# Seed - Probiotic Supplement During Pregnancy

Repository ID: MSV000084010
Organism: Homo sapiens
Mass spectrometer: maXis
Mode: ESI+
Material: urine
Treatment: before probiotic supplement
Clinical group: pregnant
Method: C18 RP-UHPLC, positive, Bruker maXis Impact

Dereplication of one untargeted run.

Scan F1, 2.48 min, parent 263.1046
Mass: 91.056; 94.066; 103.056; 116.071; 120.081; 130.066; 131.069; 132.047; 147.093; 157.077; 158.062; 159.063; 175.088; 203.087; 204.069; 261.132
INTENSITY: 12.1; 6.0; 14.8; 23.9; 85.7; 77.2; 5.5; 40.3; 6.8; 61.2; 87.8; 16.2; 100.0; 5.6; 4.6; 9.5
assignment: -; -; C8H7+ (loss of C5H8N2O4); -; C8H10N+ (loss of C5H5NO4); C9H8N+ (loss of C4H7NO4); -; -; C9H11N2+ (loss of C4H4O4); C10H9N2+ (loss of C3H6O4); C10H8NO+ (loss of C3H7NO3); -; C10H11N2O+ (loss of C3H4O3); -; C11H10NO3+ (loss of C2H5NO); -
Result: Level 3: related to the [M+H]+ ion of a known compound, CC(=O)NC(Cc1c[nH]c2ccccc(=O)c12)C(=O)O, with -C (-12.0000 Da). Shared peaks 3, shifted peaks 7. Formula C13H14N2O4, [M+H]+. The link is tentative.

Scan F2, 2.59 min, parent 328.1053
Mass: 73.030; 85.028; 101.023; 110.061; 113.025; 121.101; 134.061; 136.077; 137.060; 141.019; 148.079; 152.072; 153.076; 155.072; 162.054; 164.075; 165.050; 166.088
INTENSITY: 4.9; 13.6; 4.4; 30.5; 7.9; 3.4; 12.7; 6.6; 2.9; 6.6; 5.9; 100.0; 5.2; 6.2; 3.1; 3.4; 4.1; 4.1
assignment: C3H5O2+; C4H5O2+; C4H5O3+; C6H8NO+; C5H5O3+; -; -; -; -; C6H5O4+ (loss of C8H13NO4); -; C8H10NO2+ (loss of C6H8O6); -; -; -; -; -; -
Result: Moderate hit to Acetaminophen glucuronide, CC(=O)Nc1ccc(OC2OC(C(=O)O)C(O)C(O)C2O)cc1; C14H17NO8 as [M+H]+. The formula is firmer than the structure.

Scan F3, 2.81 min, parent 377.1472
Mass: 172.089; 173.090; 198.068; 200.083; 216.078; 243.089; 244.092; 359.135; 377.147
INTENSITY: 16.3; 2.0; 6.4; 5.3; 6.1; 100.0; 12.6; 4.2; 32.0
assignment: C10H10N3+; -; C11H8N3O+ (loss of C6H13NO5); C11H10N3O+ (loss of C6H11NO5); -; -; -; C17H19N4O5+ (loss of H2O); precursor
Result: C17H20N4O6, seen as [M+H]+. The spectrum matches Riboflavin, O=c1nc2n(CC(O)C(O)C(O)CO)c3cc(C)c(C)cc3nc-2c(=O)[nH]1 (MSI level 2).

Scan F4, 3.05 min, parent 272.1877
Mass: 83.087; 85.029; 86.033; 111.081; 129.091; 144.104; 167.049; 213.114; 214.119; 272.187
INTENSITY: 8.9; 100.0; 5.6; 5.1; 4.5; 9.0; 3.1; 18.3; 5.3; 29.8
assignment: C6H11+ (loss of C8H15NO4); C4H5O2+ (loss of C10H21NO2); -; C7H11O+ (loss of C7H15NO3); C7H13O2+ (loss of C7H13NO2); C7H14NO2+ (loss of C7H12O2); -; C11H17O4+ (loss of C3H9N); -; precursor
Result: Level 3: CAR 7:1 | C14H25NO4 | [M+H]+.

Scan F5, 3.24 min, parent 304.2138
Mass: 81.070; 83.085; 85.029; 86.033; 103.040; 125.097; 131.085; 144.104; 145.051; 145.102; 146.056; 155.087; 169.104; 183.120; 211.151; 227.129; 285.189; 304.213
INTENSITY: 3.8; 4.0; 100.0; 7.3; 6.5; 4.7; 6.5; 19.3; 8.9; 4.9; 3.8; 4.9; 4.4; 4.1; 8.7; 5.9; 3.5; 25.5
assignment: -; C6H11+; C4H5O2+; -; C4H7O3+; C8H13O+ (loss of C7H17NO4); C10H11+ (loss of C5H19NO5); C7H14NO2+ (loss of C8H16O3); C6H9O4+ (loss of C9H21NO); C11H13+ (loss of C4H17NO5); -; C12H11+ (loss of C3H19NO5); -; -; -; C12H19O4+ (loss of C3H11NO); -; precursor
Result: [M+H]+ of CAR 8:0;O, C15H29NO5 (rule-based lipid annotation).

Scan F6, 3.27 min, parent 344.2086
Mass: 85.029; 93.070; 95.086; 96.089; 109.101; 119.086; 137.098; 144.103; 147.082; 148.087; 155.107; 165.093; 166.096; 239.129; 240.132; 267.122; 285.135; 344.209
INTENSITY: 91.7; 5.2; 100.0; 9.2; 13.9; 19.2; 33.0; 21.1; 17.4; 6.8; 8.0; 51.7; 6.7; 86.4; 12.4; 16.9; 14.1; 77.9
assignment: C4H5O2+; C7H9+; C7H11+; -; C8H13+; C9H11+; C9H13O+; C7H14NO2+; C10H11O+ (loss of C7H19NO5); -; C9H15O2+ (loss of C8H15NO4); C10H13O2+ (loss of C7H17NO4); -; C13H19O4+ (loss of C4H11NO2); -; C14H19O5+ (loss of C3H11NO); C14H21O6+ (loss of C3H9N); precursor
Result: acylcarnitine; CAR 10:2;O2; C17H29NO6; [M+H]+.

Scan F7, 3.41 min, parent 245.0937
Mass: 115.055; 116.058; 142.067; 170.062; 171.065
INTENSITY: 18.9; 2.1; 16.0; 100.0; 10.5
assignment: C9H7+ (loss of C4H6N2O3); -; C10H8N+ (loss of C3H5NO3); C11H8NO+ (loss of C2H5NO2); -
Result: Likely formula C13H12N2O3 ([M+H]+, ion C13H13N2O3+). (p = 1.00).
Possible structures for C13H12N2O3 [M+H]+ (probability): 0.30 Indolyl-3-acryloylglycine, O=C(O)CNC(=O)C=Cc1c[nH]c2ccccc12; 0.18 2-[3-(1H-indol-2-yl)prop-2-enoylamino]acetic acid, O=C(O)CNC(=O)C=Cc1cc2ccccc2[nH]1; 0.52 not listed

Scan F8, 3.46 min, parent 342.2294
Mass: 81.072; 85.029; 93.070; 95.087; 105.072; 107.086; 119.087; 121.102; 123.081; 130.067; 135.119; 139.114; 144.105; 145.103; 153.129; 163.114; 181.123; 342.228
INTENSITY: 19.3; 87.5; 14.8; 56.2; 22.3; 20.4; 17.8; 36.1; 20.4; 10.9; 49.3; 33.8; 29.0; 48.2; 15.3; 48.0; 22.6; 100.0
assignment: C6H9+; C4H5O2+; C7H9+; C7H11+; C8H9+; C8H11+; C9H11+; C9H13+; C8H11O+; C9H8N+; C10H15+; C9H15O+; C7H14NO2+ (loss of C11H18O3); C11H13+ (loss of C7H19NO5); C10H17O+ (loss of C8H15NO4); C11H15O+ (loss of C7H17NO4); C11H17O2+ (loss of C7H15NO3); precursor
Result: Level 3: CAR 11:2;O | C18H31NO5 | [M+H]+. Only the carbons, unsaturation and extra oxygens of the chain are known.

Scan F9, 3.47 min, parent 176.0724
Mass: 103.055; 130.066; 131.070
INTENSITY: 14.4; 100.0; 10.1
assignment: C8H7+ (loss of C2H3NO2); C9H8N+ (loss of CH2O2); -
Result: Likely formula C10H9NO2 ([M+H]+, ion C10H10NO2+). (p = 1.00).
Possible structures for C10H9NO2 [M+H]+ (probability): 0.35 Indole-3-acetic acid, O=C(O)Cc1c[nH]c2ccccc12; 0.65 not listed

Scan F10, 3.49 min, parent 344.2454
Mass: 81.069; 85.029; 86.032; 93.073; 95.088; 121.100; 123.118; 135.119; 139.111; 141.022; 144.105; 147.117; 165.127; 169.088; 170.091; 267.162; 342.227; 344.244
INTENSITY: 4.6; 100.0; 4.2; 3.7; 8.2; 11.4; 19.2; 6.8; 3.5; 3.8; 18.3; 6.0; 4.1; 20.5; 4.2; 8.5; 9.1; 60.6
assignment: C6H9+; C4H5O2+; -; -; C7H11+; -; C9H15+; C10H15+; -; -; -; C11H15+ (loss of C7H19NO5); C11H17O+ (loss of C7H17NO4); C9H13O3+ (loss of C9H21NO2); -; C15H23O4+ (loss of C3H11NO); -; precursor
Result: acylcarnitine; CAR 11:1;O; C18H33NO5; [M+H]+.

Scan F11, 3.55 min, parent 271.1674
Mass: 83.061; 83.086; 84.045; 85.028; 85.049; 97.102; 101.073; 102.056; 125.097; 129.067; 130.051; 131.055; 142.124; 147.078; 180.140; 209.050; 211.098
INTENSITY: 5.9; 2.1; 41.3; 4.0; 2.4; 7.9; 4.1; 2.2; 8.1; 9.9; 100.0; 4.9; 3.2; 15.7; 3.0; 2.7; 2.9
assignment: C4H7N2+ (loss of C9H16O4); -; C4H6NO+ (loss of C9H17NO3); C4H5O2+ (loss of C9H18N2O2); -; C7H13+ (loss of C6H10N2O4); C4H9N2O+ (loss of C9H14O3); -; C8H13O+ (loss of C5H10N2O3); C5H9N2O2+ (loss of C8H14O2); C5H8NO3+ (loss of C8H15NO); -; -; C5H11N2O3+ (loss of C8H12O); -; -; -
Result: Likely formula C13H22N2O4 ([M+H]+, ion C13H23N2O4+). Likely class: Carboxylic acids and derivatives. (p = 0.94)

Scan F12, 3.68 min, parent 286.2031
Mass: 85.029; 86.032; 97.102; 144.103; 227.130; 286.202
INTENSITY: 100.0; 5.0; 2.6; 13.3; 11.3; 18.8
assignment: C4H5O2+; -; -; C7H14NO2+ (loss of C8H14O2); C12H19O4+ (loss of C3H9N); precursor
Result: Ion formula C15H28NO4+; adduct and structure open. (p = 1.00)

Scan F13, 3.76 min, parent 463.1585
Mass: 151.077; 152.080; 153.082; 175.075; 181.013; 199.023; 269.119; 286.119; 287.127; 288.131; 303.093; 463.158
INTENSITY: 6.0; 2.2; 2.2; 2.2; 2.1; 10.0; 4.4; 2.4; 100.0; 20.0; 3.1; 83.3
assignment: C9H11O2+; -; -; -; -; C6H8NaO6+; -; -; C15H20NaO4+ (loss of C6H8O6); -; -; precursor
Result: Likely formula C21H28O10 ([M+Na]+, ion C21H28NaO10+). (p = 0.95).
Possible structures for C21H28O10 [M+Na]+ (probability): 0.44 gamma-CEHC glucuronide, Cc1c(OC2OC(C(=O)O)C(O)C(O)C2O)cc2c(c1C)OC(C)(CCC(=O)O)CC2; 0.56 not listed

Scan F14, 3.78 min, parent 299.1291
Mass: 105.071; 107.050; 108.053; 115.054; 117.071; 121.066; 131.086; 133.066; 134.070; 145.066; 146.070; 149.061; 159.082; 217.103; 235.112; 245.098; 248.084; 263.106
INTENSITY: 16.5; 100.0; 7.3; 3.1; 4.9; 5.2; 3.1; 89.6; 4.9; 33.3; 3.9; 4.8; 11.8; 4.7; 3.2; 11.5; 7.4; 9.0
assignment: C8H9+ (loss of C10H10O4); C7H7O+ (*Cc1cccc(O)c1); -; -; -; C8H9O+ (loss of C10H10O3); -; C9H9O+ (loss of C9H10O3); -; C10H9O+ (loss of C8H10O3); -; C9H9O2+ (loss of C9H10O2); C11H11O+ (loss of C7H8O3); C17H13+ (loss of CH6O4); C17H15O+ (loss of CH2O2 + H2O); C18H13O+ (loss of 3 H2O); -; C18H15O2+ (loss of 2 H2O)
Result: [M+H]+ of Enterolactone (C18H18O4); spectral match. O=C1OCC(Cc2cccc(O)c2)C1Cc1cccc(O)c1 A positional isomer or stereoisomer could give the same spectrum.

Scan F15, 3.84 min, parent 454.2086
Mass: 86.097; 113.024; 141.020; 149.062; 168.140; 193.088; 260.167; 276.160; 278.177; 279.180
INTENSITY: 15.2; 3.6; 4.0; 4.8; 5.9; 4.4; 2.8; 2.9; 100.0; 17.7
assignment: C5H12N+; -; -; C9H9O2+; C10H18NO+; C11H13O3+; -; -; C16H24NO3+ (loss of C6H8O6); -
Result: Likely formula C22H31NO9 ([M+H]+, ion C22H32NO9+). (p = 0.99).
Possible structures for C22H31NO9 [M+H]+ (probability): 0.12 O=C(O)C1OC(Oc2cc(CCCCC(=O)N3CCCCC3)ccc2O)C(O)C(O)C1O (in silico); 0.10 O=C(O)C1OC(Oc2ccc(CCCCC(=O)N3CCCCC3)cc2O)C(O)C(O)C1O (in silico); 0.78 not listed

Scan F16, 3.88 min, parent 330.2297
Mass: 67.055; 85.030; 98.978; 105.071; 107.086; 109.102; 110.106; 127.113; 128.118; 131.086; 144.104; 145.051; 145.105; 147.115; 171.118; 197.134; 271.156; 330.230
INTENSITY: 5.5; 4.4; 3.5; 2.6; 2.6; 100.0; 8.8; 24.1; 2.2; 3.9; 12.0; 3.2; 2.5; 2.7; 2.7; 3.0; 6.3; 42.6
assignment: C5H7+; C4H5O2+; -; -; -; C8H13+; -; C8H15O+; -; -; C7H14NO2+ (loss of C10H18O3); -; -; -; -; -; C14H23O5+ (loss of C3H9N); precursor
Result: Ion formula C17H32NO5+; adduct and structure open. (p = 0.91)

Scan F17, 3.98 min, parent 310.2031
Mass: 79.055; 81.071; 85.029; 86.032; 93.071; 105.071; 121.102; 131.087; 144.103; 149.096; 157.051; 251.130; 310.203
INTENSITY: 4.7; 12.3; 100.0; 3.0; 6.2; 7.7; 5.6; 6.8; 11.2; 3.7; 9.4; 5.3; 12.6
assignment: C6H7+; C6H9+; C4H5O2+; -; C7H9+; C8H9+; C9H13+ (loss of C8H15NO4); C10H11+ (loss of C7H17NO4); C7H14NO2+ (loss of C10H14O2); -; C7H9O4+ (loss of C10H19N); C14H19O4+ (loss of C3H9N); precursor
Result: Lipid: CAR 10:3 (C17H27NO4, [M+H]+).

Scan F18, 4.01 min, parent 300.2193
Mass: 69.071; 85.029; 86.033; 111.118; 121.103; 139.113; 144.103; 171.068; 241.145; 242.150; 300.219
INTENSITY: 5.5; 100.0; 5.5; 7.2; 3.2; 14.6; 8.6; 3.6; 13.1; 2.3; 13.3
assignment: C5H9+; C4H5O2+; -; C8H15+ (loss of C8H15NO4); -; C9H15O+ (loss of C7H15NO3); C7H14NO2+ (loss of C9H16O2); -; C13H21O4+ (loss of C3H9N); -; precursor
Result: [M+H]+ of CAR 9:1, C16H29NO4 (rule-based lipid annotation). The chain is known only by its carbons and double bonds.

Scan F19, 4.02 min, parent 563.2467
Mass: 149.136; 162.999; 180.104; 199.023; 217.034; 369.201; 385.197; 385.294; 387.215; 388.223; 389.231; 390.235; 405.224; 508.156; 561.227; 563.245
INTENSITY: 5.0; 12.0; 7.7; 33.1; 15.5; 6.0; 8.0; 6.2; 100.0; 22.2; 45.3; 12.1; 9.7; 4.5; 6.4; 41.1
assignment: -; -; -; -; -; -; -; -; C21H32NaO5+ (loss of C6H8O6); -; -; -; C21H34NaO6+ (loss of C6H6O5); -; -; precursor
Result: Likely formula C27H40O11 ([M+Na]+, ion C27H40NaO11+). (p = 0.95).
Possible structures for C27H40O11 [M+Na]+ (probability): 0.45 Tetrahydroaldosterone-3-glucuronide, CC12CCC(OC3OC(C(=O)O)C(O)C(O)C3O)CC1CCC1C2C2CC3(C(O)O2)C(C(=O)CO)CCC13; 0.10 CC12CCC(O)CC1CCC1C2C(=O)CC2(C)C1CCC2(O)C(=O)COC1OC(C(=O)O)C(O)C(O)C1O; 0.45 not listed

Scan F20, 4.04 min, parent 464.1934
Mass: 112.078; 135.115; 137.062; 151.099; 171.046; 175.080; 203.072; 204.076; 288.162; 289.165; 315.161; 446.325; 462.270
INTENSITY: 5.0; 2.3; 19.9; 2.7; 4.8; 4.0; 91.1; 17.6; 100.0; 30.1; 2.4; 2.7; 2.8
assignment: C6H10NO+; -; C8H9O2+; -; C11H7O2+; -; C12H11O3+; -; C17H22NO3+ (loss of C6H8O6); -; -; -; -
Result: Likely formula C23H29NO9 ([M+H]+, ion C23H30NO9+). (p = 0.96).
Possible structures for C23H29NO9 [M+H]+ (probability): 0.21 COc1cc(C=CC=CC(=O)N2CCCCC2)ccc1OC1OC(C(=O)O)C(O)C(O)C1O (in silico); 0.03 COc1ccc(C=CC=CC(=O)N2CCCCC2)cc1OC1OC(C(=O)O)C(O)C(O)C1O (in silico); 0.76 not listed

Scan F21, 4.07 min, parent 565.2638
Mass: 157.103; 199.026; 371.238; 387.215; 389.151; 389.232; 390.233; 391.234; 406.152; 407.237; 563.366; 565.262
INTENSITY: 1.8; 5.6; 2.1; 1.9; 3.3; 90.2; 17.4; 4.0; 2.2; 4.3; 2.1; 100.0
assignment: -; C8H7O6+; -; -; -; C21H34NaO5+ (loss of C6H8O6); -; -; -; -; -; precursor
Result: Likely formula C27H42O11 ([M+Na]+, ion C27H42NaO11+). (p = 0.98).
Possible structures for C27H42O11 [M+Na]+ (probability): 0.21 Cortolone-3-glucuronide, CC12CC(OC3OC(C(=O)O)C(O)C(O)C3O)CCC1CCC1C2C(=O)CC2(C)C1CCC2(O)C(O)CO; 0.11 CC12CCC(O)CC1CCC1C2C(O)CC2(C)C1CCC2(O)C(=O)COC1OC(C(=O)O)C(O)C(O)C1O; 0.08 CC12CCC(OC3OC(C(=O)O)C(O)C(O)C3O)CC1CCC1C2C(O)CC2(C)C1CCC2(O)C(=O)CO; 0.05 CC12CC(=O)C(OC3OC(C(=O)O)C(O)C(O)C3O)CC1CCC1C2C(O)CC2(C)C1CCC2(O)CCO; 0.55 not listed

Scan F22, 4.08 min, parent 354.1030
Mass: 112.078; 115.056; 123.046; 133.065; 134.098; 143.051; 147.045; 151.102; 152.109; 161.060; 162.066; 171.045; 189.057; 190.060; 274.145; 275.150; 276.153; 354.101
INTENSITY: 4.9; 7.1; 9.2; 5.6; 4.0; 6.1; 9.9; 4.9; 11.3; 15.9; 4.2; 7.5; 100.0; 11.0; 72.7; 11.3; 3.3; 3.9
assignment: C6H10NO+; C9H7+; C7H7O2+; C9H9O+; -; C10H7O+; C9H7O2+; -; C9H14NO+; C10H9O2+ (loss of C6H11NO4S); -; C11H7O2+ (loss of C5H13NO4S); C11H9O3+ (loss of C5H11NO3S); -; C16H20NO3+ (loss of SO3); -; -; precursor
Result: Likely formula C16H19NO6S ([M+H]+, ion C16H20NO6S+). (p = 0.99).
Possible structures for C16H19NO6S [M+H]+ (probability): 0.08 O=C(C=CC=Cc1ccc(O)c(OS(=O)(=O)O)c1)N1CCCCC1 (in silico); 0.07 O=C(C=CC=Cc1ccc(OS(=O)(=O)O)c(O)c1)N1CCCCC1 (in silico); 0.85 not listed

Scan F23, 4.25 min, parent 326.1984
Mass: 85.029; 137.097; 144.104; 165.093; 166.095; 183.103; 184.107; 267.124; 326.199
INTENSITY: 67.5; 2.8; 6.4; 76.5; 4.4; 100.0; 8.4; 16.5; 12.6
assignment: C4H5O2+; -; C7H14NO2+ (loss of C10H14O3); C10H13O2+ (loss of C7H15NO3); -; C10H15O3+ (loss of C7H13NO2); -; C14H19O5+ (loss of C3H9N); precursor
Result: Fragments are those of a acylcarnitine. Mass fits CAR 10:3;O, C17H27NO5, as [M+H]+.

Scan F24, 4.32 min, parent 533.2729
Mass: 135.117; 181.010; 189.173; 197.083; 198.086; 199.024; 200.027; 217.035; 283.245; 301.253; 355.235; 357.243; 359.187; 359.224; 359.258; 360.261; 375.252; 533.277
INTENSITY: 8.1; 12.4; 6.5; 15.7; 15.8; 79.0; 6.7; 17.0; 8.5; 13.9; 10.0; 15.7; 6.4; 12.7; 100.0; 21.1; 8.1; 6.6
assignment: C10H15+; -; -; C10H13O4+; -; -; -; -; C21H31+; -; C16H35O8+ (loss of C11H7NaO); C21H34NaO3+ (loss of C6H8O6); -; -; -; -; C21H36NaO4+ (loss of C6H6O5); precursor
Result: Likely formula C27H42O9 ([M+Na]+, ion C27H42NaO9+). Likely class: Steroids and steroid derivatives. (p = 0.94).
Possible structures for C27H42O9 [M+Na]+ (probability): 0.07 17alpha-hydroxypregnanolone glucuronide, CC(=O)C1(O)CCC2C3CCC4CC(OC5OC(C(=O)O)C(O)C(O)C5O)CCC4(C)C3CCC21C; 0.03 CC12CCC(O)CC1CCC1C2CCC2(C)C(C(=O)COC3OC(C(=O)O)C(O)C(O)C3O)CCC12; 0.90 not listed

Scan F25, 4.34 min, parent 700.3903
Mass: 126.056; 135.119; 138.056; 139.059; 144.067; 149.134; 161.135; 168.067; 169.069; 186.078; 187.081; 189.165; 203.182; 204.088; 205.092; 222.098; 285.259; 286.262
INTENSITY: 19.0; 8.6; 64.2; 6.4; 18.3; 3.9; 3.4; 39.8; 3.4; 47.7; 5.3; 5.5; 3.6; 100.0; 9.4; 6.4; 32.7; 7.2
assignment: C6H8NO2+; C10H15+; C7H8NO2+; -; C6H10NO3+; -; -; C8H10NO3+; -; C8H12NO4+; -; C14H21+; -; C8H14NO5+; -; C8H16NO6+; C21H33+; -
Result: Ion formula C35H58NO13+; adduct and structure open. (p = 0.92)

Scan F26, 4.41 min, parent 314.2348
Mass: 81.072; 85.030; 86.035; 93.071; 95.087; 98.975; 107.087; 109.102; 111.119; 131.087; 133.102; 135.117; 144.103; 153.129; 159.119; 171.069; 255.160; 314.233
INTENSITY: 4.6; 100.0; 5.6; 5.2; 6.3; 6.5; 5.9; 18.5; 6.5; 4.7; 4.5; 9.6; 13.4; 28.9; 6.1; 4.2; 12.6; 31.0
assignment: C6H9+; C4H5O2+; -; C7H9+; C7H11+; -; C8H11+; C8H13+; C8H15+; C10H11+ (loss of C7H21NO4); C10H13+ (loss of C7H19NO4); C10H15+ (loss of C7H17NO4); C7H14NO2+ (loss of C10H18O2); C10H17O+ (loss of C7H15NO3); C12H15+ (loss of C5H17NO4); -; C14H23O4+ (loss of C3H9N); precursor
Result: [M+H]+ of CAR 10:1, C17H31NO4 (rule-based lipid annotation). The chain is known only by its carbons and double bonds.

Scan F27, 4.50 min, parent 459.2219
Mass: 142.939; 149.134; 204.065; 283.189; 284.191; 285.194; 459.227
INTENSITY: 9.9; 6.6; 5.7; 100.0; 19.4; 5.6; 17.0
assignment: -; C11H17+; -; C14H28NaO4+ (loss of C6H8O6); -; -; precursor
Result: Likely formula C20H36O10 ([M+Na]+, ion C20H36NaO10+). Likely class: Fatty Acyls. (p = 0.96)

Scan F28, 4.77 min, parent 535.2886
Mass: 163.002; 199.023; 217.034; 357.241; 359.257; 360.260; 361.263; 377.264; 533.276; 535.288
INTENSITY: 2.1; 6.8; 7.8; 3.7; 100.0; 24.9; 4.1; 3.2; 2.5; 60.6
assignment: C6H4NaO4+; C6H8NaO6+; -; -; C21H36NaO3+ (loss of C6H8O6); -; -; -; -; precursor
Result: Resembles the [M+Na]+ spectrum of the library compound (CC(CCC(=O)O)C1CCC2C3CCC4CC(OC5OC(C(=O)O)C(O)C(O)C5O)CCC4(C)C3CC(O)C12C, m/z 591.3140); the precursor differs by -C3H4O. (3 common, 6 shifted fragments) That gives C27H44O9 ([M+Na]+). The formula is firmer than the structure.

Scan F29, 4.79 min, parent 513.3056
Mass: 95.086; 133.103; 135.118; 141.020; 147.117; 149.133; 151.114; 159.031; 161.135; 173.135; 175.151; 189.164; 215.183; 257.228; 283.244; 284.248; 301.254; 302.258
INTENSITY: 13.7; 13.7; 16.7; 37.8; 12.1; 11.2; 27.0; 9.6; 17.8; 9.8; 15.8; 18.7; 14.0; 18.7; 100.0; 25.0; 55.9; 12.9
assignment: C7H11+; C10H13+; C10H15+; C6H5O4+; C11H15+; C11H17+; C10H15O+; C6H7O5+; C12H17+; C13H17+; C13H19+; C14H21+; C16H23+; C19H29+; C21H31+; -; C21H33O+; -
Result: Likely formula C27H44O9 ([M+H]+, ion C27H45O9+). (p = 0.99)
